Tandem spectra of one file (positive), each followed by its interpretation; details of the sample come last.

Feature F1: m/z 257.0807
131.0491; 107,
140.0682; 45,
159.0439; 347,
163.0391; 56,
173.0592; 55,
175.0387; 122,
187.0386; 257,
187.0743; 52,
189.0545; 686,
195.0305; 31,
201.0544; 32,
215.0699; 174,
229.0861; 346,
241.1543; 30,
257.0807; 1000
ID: The ion is C15H13O4+. Likely class: Coumarins and derivatives. Confidence 1.00. Elutes at 312 s.
Peak formulas, by exact mass: 131.0491: C9H7O+ (C6H6O3 lost) | 159.0439: C10H7O2+ (C5H6O2 lost) | 163.0391: C9H7O3+ (C6H6O lost) | 173.0592: C11H9O2+ (C4H4O2 lost) | 175.0387: C10H7O3+ (C5H6O lost) | 187.0386: C11H7O3+ (C4H6O lost) | 189.0545: C11H9O3+ (C4H4O lost) | 201.0544: C12H9O3+ (C3H4O lost) | 215.0699: C13H11O3+ (C2H2O lost) | 229.0861: C14H13O3+ (CO lost) | 257.0807: C15H13O4+ (precursor)

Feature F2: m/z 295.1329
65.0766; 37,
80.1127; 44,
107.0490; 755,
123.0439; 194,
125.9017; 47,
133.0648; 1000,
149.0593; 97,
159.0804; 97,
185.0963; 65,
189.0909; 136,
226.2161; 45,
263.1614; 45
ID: The ion is C19H19O3+. Confidence 0.98. Elutes at 313 s.
Peak formulas, by exact mass: 107.0490: C7H7O+ (C12H12O2 lost) | 123.0439: C7H7O2+ (C12H12O lost) | 133.0648: C9H9O+ (C10H10O2 lost) | 149.0593: C9H9O2+ (C10H10O lost) | 159.0804: C11H11O+ (C8H8O2 lost) | 185.0963: C13H13O+ (C6H6O2 lost) | 189.0909: C12H13O2+ (C7H6O lost)

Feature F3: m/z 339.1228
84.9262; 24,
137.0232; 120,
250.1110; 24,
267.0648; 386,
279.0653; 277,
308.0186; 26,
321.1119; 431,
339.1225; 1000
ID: The ion is C20H19O5+. Likely class: Isoflavonoids. Confidence 1.00. Elutes at 314 s.
Peak formulas, by exact mass: 137.0232: C7H5O3+ | 267.0648: C16H11O4+ (C4H8O lost) | 279.0653: C17H11O4+ (C3H8O lost) | 321.1119: C20H17O4+ (H2O lost) | 339.1225: C20H19O5+ (precursor)

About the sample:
Acquired on: Q Exactive
Preparation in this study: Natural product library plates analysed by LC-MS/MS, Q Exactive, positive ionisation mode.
Method: Q Exactive, positive mode
Material: natural product library plate
Title: NIH NPAC ACONN Natural Products - Q-Exactive - Positive
Keywords: Natural Products
